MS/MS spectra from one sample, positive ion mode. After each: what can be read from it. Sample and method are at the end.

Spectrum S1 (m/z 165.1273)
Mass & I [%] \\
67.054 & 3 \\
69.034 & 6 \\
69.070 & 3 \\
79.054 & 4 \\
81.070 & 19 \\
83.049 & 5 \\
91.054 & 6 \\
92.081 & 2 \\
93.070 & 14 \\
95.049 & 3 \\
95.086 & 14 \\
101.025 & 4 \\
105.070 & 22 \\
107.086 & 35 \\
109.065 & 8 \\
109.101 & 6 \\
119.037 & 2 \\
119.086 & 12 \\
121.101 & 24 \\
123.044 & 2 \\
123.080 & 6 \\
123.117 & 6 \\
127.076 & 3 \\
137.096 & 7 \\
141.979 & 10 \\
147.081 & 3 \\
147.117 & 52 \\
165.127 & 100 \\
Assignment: Ion formula C11H17O+; adduct and structure open. Class: Organooxygen compounds. (p = 1.00). Eluted at 11.3 min.
Peak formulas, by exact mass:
- 67.054 = C5H7+ (loss of C6H10O)
- 69.034 = C4H5O+ (loss of C7H12)
- 69.070 = C5H9+ (loss of C6H8O)
- 79.054 = C6H7+ (loss of C5H10O)
- 81.070 = C6H9+ (loss of C5H8O)
- 83.049 = C5H7O+ (loss of C6H10)
- 91.054 = C7H7+ (loss of C4H10O)
- 93.070 = C7H9+ (loss of C4H8O)
- 95.049 = C6H7O+ (loss of C5H10)
- 95.086 = C7H11+ (loss of C4H6O)
- 105.070 = C8H9+ (loss of C3H8O)
- 107.086 = C8H11+ (loss of C3H6O)
- 109.065 = C7H9O+ (loss of C4H8)
- 109.101 = C8H13+ (loss of C3H4O)
- 119.086 = C9H11+ (loss of C2H6O)
- 121.101 = C9H13+ (loss of C2H4O)
- 123.080 = C8H11O+ (loss of C3H6)
- 123.117 = C9H15+ (loss of C2H2O)
- 137.096 = C9H13O+ (loss of C2H4)
- 147.117 = C11H15+ (loss of H2O)
- 165.127 = C11H17O+ (precursor)

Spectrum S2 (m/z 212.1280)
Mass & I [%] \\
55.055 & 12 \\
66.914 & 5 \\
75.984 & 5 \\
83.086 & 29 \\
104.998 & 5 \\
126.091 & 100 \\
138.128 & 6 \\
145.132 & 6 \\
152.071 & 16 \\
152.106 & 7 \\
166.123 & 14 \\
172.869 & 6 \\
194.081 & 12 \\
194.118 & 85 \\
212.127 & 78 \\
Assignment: Ion formula C11H18NO3+; adduct and structure open. (p = 0.99). Eluted at 11.1 min.
Peak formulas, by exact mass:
- 55.055 = C4H7+
- 83.086 = C6H11+
- 126.091 = C7H12NO+ (loss of C4H6O2)
- 138.128 = C9H16N+ (loss of C2H2O3)
- 152.071 = C8H10NO2+ (loss of C3H8O)
- 152.106 = C9H14NO+ (loss of C2H4O2)
- 166.123 = C10H16NO+ (loss of CH2O2)
- 194.118 = C11H16NO2+ (loss of H2O)
- 212.127 = C11H18NO3+ (precursor)

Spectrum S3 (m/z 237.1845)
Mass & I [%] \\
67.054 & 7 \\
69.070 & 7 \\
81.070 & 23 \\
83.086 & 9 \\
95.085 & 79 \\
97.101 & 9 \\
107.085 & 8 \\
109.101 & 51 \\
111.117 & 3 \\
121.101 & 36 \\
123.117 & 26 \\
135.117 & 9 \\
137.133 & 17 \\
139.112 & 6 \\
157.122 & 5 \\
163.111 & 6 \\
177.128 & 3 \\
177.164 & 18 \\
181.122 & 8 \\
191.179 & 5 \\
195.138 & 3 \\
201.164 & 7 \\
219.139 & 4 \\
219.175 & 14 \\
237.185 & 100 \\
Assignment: Ion C15H25O2+, likely [M+H]+ of C15H24O2; structure open. (p = 0.87). Eluted at 11.3 min.
Peak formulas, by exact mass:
- 67.054 = C5H7+
- 69.070 = C5H9+
- 81.070 = C6H9+
- 83.086 = C6H11+
- 95.085 = C7H11+
- 97.101 = C7H13+
- 107.085 = C8H11+
- 109.101 = C8H13+
- 111.117 = C8H15+
- 121.101 = C9H13+
- 123.117 = C9H15+
- 135.117 = C10H15+
- 137.133 = C10H17+
- 139.112 = C9H15O+ (loss of C6H10O)
- 157.122 = C9H17O2+ (loss of C6H8)
- 163.111 = C11H15O+ (loss of C4H10O)
- 177.128 = C12H17O+ (loss of C3H8O)
- 177.164 = C13H21+ (loss of C2H4O2)
- 181.122 = C11H17O2+ (loss of C4H8)
- 191.179 = C14H23+ (loss of CH2O2)
- 195.138 = C12H19O2+ (loss of C3H6)
- 201.164 = C15H21+ (loss of 2 H2O)
- 219.175 = C15H23O+ (loss of H2O)
- 237.185 = C15H25O2+ (precursor)

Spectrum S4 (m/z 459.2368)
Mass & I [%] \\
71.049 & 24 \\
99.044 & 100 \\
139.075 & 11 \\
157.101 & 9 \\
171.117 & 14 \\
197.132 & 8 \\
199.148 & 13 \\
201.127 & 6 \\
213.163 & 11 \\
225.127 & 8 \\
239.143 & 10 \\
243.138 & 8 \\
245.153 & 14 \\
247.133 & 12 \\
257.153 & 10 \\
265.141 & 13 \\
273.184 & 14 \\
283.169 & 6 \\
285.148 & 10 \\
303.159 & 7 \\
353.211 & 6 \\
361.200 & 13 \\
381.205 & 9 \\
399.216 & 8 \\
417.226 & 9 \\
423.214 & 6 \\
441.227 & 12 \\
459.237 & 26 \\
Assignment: Tentative composition C26H35O7+. (p = 0.77). Eluted at 11.3 min.
Peak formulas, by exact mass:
- 71.049 = C4H7O+
- 99.044 = C5H7O2+
- 139.075 = C8H11O2+
- 157.101 = C12H13+
- 171.117 = C13H15+
- 197.132 = C15H17+
- 199.148 = C15H19+
- 201.127 = C14H17O+
- 213.163 = C16H21+
- 225.127 = C16H17O+
- 239.143 = C17H19O+
- 243.138 = C16H19O2+
- 245.153 = C16H21O2+
- 247.133 = C15H19O3+
- 257.153 = C17H21O2+
- 273.184 = C18H25O2+
- 283.169 = C19H23O2+
- 285.148 = C18H21O3+
- 303.159 = C18H23O4+
- 353.211 = C23H29O3+
- 361.200 = C21H29O5+ (loss of C5H6O2)
- 381.205 = C24H29O4+ (loss of C2H6O3)
- 399.216 = C24H31O5+ (loss of C2H4O2)
- 417.226 = C24H33O6+ (loss of C2H2O)
- 441.227 = C26H33O6+ (loss of H2O)
- 459.237 = C26H35O7+ (precursor)

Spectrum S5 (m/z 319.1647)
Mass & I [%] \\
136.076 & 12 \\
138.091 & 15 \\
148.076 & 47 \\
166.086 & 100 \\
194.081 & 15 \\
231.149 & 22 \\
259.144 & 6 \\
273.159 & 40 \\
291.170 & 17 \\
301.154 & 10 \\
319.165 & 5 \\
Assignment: Ion C17H23N2O4+, likely [M+H]+ of C17H22N2O4; structure open. (p = 0.92). Eluted at 11.3 min.
Peak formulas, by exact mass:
- 136.076 = C8H10NO+
- 138.091 = C8H12NO+
- 148.076 = C9H10NO+
- 166.086 = C9H12NO2+
- 194.081 = C10H12NO3+
- 231.149 = C14H19N2O+ (loss of C3H4O3)
- 259.144 = C15H19N2O2+ (loss of C2H4O2)
- 273.159 = C16H21N2O2+ (loss of CH2O2)
- 291.170 = C16H23N2O3+ (loss of CO)
- 301.154 = C17H21N2O3+ (loss of H2O)
- 319.165 = C17H23N2O4+ (precursor)

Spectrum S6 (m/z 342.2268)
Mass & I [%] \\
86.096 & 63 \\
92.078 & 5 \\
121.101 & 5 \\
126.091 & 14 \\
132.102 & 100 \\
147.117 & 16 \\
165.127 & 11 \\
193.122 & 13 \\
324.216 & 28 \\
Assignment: Ion C18H32NO5+, likely [M+H]+ of C18H31NO5; structure open. Class: Carboxylic acids and derivatives. (p = 0.97). Eluted at 11.2 min.
Peak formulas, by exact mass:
- 86.096 = C5H12N+
- 121.101 = C9H13+
- 126.091 = C7H12NO+
- 132.102 = C6H14NO2+
- 147.117 = C11H15+
- 165.127 = C11H17O+
- 193.122 = C12H17O2+
- 324.216 = C18H30NO4+ (loss of H2O)

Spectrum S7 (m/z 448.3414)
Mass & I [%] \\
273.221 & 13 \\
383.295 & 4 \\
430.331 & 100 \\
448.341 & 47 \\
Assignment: Ion formula C27H46NO4+; adduct and structure open. Class: Steroids and steroid derivatives. (p = 1.00). Eluted at 11.1 min.
Peak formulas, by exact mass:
- 273.221 = C19H29O+
- 383.295 = C26H39O2+ (loss of CH7NO2)
- 430.331 = C27H44NO3+ (loss of H2O)
- 448.341 = C27H46NO4+ (precursor)

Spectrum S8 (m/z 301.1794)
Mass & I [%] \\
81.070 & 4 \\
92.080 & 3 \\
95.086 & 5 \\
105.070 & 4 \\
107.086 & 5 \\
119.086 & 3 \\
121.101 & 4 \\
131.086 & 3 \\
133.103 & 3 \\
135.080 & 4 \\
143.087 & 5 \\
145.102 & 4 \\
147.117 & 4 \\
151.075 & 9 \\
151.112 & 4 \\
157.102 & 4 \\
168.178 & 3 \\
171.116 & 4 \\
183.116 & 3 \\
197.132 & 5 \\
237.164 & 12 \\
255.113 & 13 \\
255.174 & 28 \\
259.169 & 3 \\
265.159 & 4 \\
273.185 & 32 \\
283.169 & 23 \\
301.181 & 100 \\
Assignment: Ion formula C19H25O3+; adduct and structure open. (p = 1.00). Eluted at 11.1 min.
Peak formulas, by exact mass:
- 81.070 = C6H9+
- 95.086 = C7H11+
- 105.070 = C8H9+
- 107.086 = C8H11+
- 119.086 = C9H11+
- 121.101 = C9H13+
- 131.086 = C10H11+
- 135.080 = C9H11O+
- 145.102 = C11H13+
- 147.117 = C11H15+
- 151.075 = C9H11O2+
- 151.112 = C10H15O+
- 157.102 = C12H13+
- 171.116 = C13H15+
- 183.116 = C14H15+
- 197.132 = C15H17+
- 237.164 = C18H21+ (loss of CH2O2 + H2O)
- 255.174 = C18H23O+ (loss of CH2O2)
- 259.169 = C17H23O2+ (loss of C2H2O)
- 265.159 = C19H21O+ (loss of 2 H2O)
- 273.185 = C18H25O2+ (loss of CO)
- 283.169 = C19H23O2+ (loss of H2O)
- 301.181 = C19H25O3+ (precursor)

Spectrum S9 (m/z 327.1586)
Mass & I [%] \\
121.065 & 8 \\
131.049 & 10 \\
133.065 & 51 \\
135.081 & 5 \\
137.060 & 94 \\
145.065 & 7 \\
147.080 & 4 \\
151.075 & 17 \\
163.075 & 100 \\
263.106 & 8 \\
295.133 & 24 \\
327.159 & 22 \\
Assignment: Ion formula C20H23O4+; adduct and structure open. (p = 1.00). Eluted at 11.2 min.
Possible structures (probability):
- Secoisolariciresinol, COc1cc(CC(CO)C(CO)Cc2ccc(O)c(OC)c2)ccc1O as [M+H-2H2O]+: 0.30
- COc1ccc2c(c1)CC(C1COc3ccc(OC)cc3C1)CO2 as [M+H]+: 0.03
- other: 0.67
Peak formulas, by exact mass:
- 121.065 = C8H9O+
- 131.049 = C9H7O+
- 133.065 = C9H9O+
- 135.081 = C9H11O+
- 137.060 = C8H9O2+
- 145.065 = C10H9O+
- 147.080 = C10H11O+
- 151.075 = C9H11O2+
- 163.075 = C10H11O2+
- 263.106 = C18H15O2+ (loss of C2H8O2)
- 295.133 = C19H19O3+ (loss of CH4O)
- 327.159 = C20H23O4+ (precursor)

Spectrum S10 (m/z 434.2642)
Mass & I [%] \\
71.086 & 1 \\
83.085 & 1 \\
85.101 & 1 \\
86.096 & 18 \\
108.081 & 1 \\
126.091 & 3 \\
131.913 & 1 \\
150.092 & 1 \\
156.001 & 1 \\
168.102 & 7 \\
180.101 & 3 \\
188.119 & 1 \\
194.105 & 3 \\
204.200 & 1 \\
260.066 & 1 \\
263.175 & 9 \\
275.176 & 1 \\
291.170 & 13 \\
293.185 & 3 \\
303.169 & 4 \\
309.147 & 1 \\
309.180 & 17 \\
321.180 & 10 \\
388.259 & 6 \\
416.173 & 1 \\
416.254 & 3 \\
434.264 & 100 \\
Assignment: Ion formula C23H36N3O5+; adduct and structure open. (p = 0.98). Eluted at 11.1 min.
Peak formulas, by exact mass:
- 71.086 = C5H11+
- 83.085 = C6H11+
- 85.101 = C6H13+
- 86.096 = C5H12N+
- 108.081 = C7H10N+
- 126.091 = C7H12NO+
- 150.092 = C9H12NO+
- 168.102 = C9H14NO2+
- 180.101 = C10H14NO2+
- 188.119 = C11H14N3+
- 194.105 = C10H14N2O2+•
- 263.175 = C15H23N2O2+
- 275.176 = C16H23N2O2+
- 291.170 = C16H23N2O3+
- 293.185 = C16H25N2O3+
- 309.180 = C16H25N2O4+
- 321.180 = C17H25N2O4+
- 388.259 = C22H34N3O3+ (loss of CH2O2)
- 416.254 = C23H34N3O4+ (loss of H2O)
- 434.264 = C23H36N3O5+ (precursor)

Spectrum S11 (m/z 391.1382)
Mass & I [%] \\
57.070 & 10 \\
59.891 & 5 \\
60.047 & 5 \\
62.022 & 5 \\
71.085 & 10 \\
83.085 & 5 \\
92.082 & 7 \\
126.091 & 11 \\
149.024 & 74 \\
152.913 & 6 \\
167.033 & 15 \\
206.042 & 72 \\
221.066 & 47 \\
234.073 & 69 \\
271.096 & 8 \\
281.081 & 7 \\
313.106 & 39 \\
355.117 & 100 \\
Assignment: Tentative composition C20H23O8+. (p = 0.65). Eluted at 11.3 min.
Peak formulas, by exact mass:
- 57.070 = C4H9+
- 71.085 = C5H11+
- 83.085 = C6H11+
- 149.024 = C8H5O3+
- 167.033 = C8H7O4+
- 221.066 = C8H13O7+
- 271.096 = C16H15O4+
- 281.081 = C17H13O4+
- 313.106 = C18H17O5+ (loss of C2H6O3)
- 355.117 = C20H19O6+ (loss of 2 H2O)

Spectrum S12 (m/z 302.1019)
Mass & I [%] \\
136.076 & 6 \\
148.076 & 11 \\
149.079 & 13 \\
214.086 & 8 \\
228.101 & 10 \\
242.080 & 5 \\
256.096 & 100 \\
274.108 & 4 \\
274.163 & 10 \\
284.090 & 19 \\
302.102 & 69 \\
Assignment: Ion formula C16H16NO5+; adduct and structure open. (p = 0.99). Eluted at 11.3 min.
Peak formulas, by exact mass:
- 136.076 = C8H10NO+
- 148.076 = C9H10NO+
- 214.086 = C13H12NO2+ (loss of C3H4O3)
- 228.101 = C14H14NO2+ (loss of C2H2O3)
- 256.096 = C15H14NO3+ (loss of CH2O2)
- 274.108 = C15H16NO4+ (loss of CO)
- 302.102 = C16H16NO5+ (precursor)

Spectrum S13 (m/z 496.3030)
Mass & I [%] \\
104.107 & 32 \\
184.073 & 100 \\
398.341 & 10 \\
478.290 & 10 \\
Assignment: Lipid PC 15:0 (C23H46NO8P, [M+H]+); chains and positions are not fixed. (p = 0.92). Eluted at 11.3 min.
Peak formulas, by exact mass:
- 104.107 = C5H14NO+
- 184.073 = C5H15NO4P+

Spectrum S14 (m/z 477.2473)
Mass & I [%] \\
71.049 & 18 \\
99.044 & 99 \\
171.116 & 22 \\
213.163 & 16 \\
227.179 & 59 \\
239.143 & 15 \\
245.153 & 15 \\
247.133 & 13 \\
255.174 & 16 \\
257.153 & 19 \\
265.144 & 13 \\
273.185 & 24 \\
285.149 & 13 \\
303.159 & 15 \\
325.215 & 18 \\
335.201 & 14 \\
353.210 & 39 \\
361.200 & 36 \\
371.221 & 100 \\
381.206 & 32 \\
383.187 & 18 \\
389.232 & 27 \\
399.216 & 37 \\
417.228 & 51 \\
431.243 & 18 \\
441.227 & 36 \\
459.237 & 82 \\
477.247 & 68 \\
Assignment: Ion C26H37O8+, likely [M+H]+ of C26H36O8; structure open. (p = 0.85). Eluted at 11.3 min.
Peak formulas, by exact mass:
- 71.049 = C4H7O+
- 99.044 = C5H7O2+
- 171.116 = C13H15+
- 213.163 = C16H21+
- 227.179 = C17H23+
- 239.143 = C17H19O+
- 245.153 = C16H21O2+
- 247.133 = C15H19O3+
- 255.174 = C18H23O+
- 257.153 = C17H21O2+
- 265.144 = C15H21O4+
- 273.185 = C18H25O2+
- 285.149 = C18H21O3+
- 303.159 = C18H23O4+
- 325.215 = C22H29O2+
- 335.201 = C23H27O2+
- 353.210 = C23H29O3+
- 361.200 = C21H29O5+
- 371.221 = C23H31O4+
- 381.206 = C24H29O4+ (loss of C2H8O4)
- 389.232 = C23H33O5+ (loss of C3H4O3)
- 399.216 = C24H31O5+ (loss of C2H6O3)
- 417.228 = C24H33O6+ (loss of C2H4O2)
- 431.243 = C25H35O6+ (loss of CH2O2)
- 441.227 = C26H33O6+ (loss of 2 H2O)
- 459.237 = C26H35O7+ (loss of H2O)
- 477.247 = C26H37O8+ (precursor)

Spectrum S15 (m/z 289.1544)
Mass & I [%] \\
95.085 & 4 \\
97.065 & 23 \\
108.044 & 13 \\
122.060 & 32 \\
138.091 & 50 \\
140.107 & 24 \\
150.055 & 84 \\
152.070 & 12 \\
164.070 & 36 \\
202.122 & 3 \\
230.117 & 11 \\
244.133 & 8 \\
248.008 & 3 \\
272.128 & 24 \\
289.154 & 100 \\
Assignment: Ion formula C16H21N2O3+; adduct and structure open. (p = 0.99). Eluted at 11.1 min.
Peak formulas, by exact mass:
- 95.085 = C7H11+
- 97.065 = C6H9O+
- 108.044 = C6H6NO+
- 122.060 = C7H8NO+
- 138.091 = C8H12NO+
- 140.107 = C8H14NO+
- 150.055 = C8H8NO2+
- 152.070 = C8H10NO2+
- 164.070 = C9H10NO2+
- 202.122 = C13H16NO+ (loss of C3H5NO2)
- 230.117 = C14H16NO2+ (loss of C2H5NO)
- 244.133 = C15H18NO2+ (loss of CH3NO)
- 272.128 = C16H18NO3+ (loss of NH3)
- 289.154 = C16H21N2O3+ (precursor)

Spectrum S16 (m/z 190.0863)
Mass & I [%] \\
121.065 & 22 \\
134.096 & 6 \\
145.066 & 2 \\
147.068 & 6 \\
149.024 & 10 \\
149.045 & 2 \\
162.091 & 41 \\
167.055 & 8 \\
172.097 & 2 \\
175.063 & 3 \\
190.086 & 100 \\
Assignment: Ion formula C11H12NO2+; adduct and structure open. (p = 1.00). Eluted at 11.2 min.
Peak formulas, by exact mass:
- 121.065 = C8H9O+ (loss of C3H3NO)
- 134.096 = C9H12N+ (loss of C2O2)
- 145.066 = C10H9O+ (loss of CH3NO)
- 147.068 = C9H9NO+•
- 162.091 = C10H12NO+ (loss of CO)
- 190.086 = C11H12NO2+ (precursor)

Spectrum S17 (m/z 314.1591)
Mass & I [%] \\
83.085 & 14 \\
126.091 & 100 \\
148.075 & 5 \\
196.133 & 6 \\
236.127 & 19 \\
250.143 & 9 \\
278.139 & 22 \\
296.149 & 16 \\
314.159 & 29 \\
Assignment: Ion formula C15H24NO6+; adduct and structure open. Class: Carboxylic acids and derivatives. (p = 0.97). Eluted at 11.2 min.
Peak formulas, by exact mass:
- 83.085 = C6H11+
- 126.091 = C7H12NO+
- 148.075 = C9H10NO+
- 196.133 = C11H18NO2+
- 236.127 = C13H18NO3+ (loss of C2H6O3)
- 250.143 = C14H20NO3+ (loss of CH2O2 + H2O)
- 278.139 = C15H20NO4+ (loss of 2 H2O)
- 296.149 = C15H22NO5+ (loss of H2O)
- 314.159 = C15H24NO6+ (precursor)

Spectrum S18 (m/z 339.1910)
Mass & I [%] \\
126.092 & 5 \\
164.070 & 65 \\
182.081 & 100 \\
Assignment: Best formula C17H26N2O5 as [M+H]+; not identified further. Eluted at 11.1 min.
Peak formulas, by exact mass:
- 126.092 = C7H12NO+
- 164.070 = C9H10NO2+
- 182.081 = C9H12NO3+

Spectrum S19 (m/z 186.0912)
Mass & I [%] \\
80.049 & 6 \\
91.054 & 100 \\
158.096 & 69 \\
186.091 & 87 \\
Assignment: Ion formula C12H12NO+; adduct and structure open. (p = 1.00). Eluted at 11.2 min.
Peak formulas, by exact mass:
- 80.049 = C5H6N+
- 91.054 = C7H7+ (loss of C5H5NO)
- 158.096 = C11H12N+ (loss of CO)
- 186.091 = C12H12NO+ (precursor)

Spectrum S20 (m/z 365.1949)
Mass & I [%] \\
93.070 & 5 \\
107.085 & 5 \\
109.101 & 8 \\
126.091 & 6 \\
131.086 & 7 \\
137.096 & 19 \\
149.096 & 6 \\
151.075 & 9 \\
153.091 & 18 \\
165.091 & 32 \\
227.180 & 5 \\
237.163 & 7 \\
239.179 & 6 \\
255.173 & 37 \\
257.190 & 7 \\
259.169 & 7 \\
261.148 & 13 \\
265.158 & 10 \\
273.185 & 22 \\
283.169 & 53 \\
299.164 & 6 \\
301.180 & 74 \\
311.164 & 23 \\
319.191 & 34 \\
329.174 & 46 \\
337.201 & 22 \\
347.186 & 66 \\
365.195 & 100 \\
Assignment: Ion formula C20H29O6+; adduct and structure open. Class: Prenol lipids. (p = 1.00). Eluted at 11.1 min.
Peak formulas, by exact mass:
- 93.070 = C7H9+
- 107.085 = C8H11+
- 109.101 = C8H13+
- 131.086 = C10H11+
- 137.096 = C9H13O+
- 149.096 = C10H13O+
- 151.075 = C9H11O2+
- 153.091 = C9H13O2+
- 165.091 = C10H13O2+
- 227.180 = C17H23+
- 237.163 = C18H21+
- 239.179 = C18H23+
- 255.173 = C18H23O+
- 257.190 = C18H25O+
- 259.169 = C17H23O2+
- 261.148 = C16H21O3+
- 265.158 = C19H21O+
- 273.185 = C18H25O2+ (loss of C2H4O4)
- 283.169 = C19H23O2+ (loss of CH6O4)
- 299.164 = C19H23O3+ (loss of CH6O3)
- 301.180 = C19H25O3+ (loss of CH2O2 + H2O)
- 311.164 = C20H23O3+ (loss of 3 H2O)
- 319.191 = C19H27O4+ (loss of CH2O2)
- 329.174 = C20H25O4+ (loss of 2 H2O)
- 337.201 = C19H29O5+ (loss of CO)
- 347.186 = C20H27O5+ (loss of H2O)
- 365.195 = C20H29O6+ (precursor)

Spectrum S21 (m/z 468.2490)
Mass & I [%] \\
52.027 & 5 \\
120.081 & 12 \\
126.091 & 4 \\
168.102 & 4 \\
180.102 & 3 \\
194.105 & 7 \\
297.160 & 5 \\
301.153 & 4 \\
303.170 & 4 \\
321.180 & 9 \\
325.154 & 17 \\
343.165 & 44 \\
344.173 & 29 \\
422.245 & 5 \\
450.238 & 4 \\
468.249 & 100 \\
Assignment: Precursor ion composition C26H34N3O5+; no structure assigned. Eluted at 11.3 min.
Peak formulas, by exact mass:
- 120.081 = C8H10N+
- 126.091 = C7H12NO+
- 168.102 = C9H14NO2+
- 180.102 = C10H14NO2+
- 194.105 = C10H14N2O2+•
- 297.160 = C18H21N2O2+
- 303.170 = C17H23N2O3+
- 321.180 = C17H25N2O4+
- 325.154 = C19H21N2O3+
- 343.165 = C19H23N2O4+
- 344.173 = C19H24N2O4+•
- 422.245 = C25H32N3O3+ (loss of CH2O2)
- 450.238 = C26H32N3O4+ (loss of H2O)
- 468.249 = C26H34N3O5+ (precursor)

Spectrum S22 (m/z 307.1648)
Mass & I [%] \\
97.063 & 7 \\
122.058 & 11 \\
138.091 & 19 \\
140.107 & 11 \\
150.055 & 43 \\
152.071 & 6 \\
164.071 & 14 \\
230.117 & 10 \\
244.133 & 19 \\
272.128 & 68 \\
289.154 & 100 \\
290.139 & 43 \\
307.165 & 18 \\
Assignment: Ion formula C16H23N2O4+; adduct and structure open. (p = 0.98). Eluted at 11.1 min.
Peak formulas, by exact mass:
- 138.091 = C8H12NO+
- 140.107 = C8H14NO+
- 150.055 = C8H8NO2+
- 152.071 = C8H10NO2+
- 164.071 = C9H10NO2+
- 230.117 = C14H16NO2+ (loss of C2H7NO2)
- 244.133 = C15H18NO2+ (loss of CH5NO2)
- 272.128 = C16H18NO3+ (loss of H2O + NH3)
- 289.154 = C16H21N2O3+ (loss of H2O)
- 290.139 = C16H20NO4+ (loss of NH3)
- 307.165 = C16H23N2O4+ (precursor)

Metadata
Species: Homo sapiens
Run details: material: stool; treatment: vegan diet; method: LC-MS/MS positive, data-dependent MS2 setting IE0; extract: lyophilized
Data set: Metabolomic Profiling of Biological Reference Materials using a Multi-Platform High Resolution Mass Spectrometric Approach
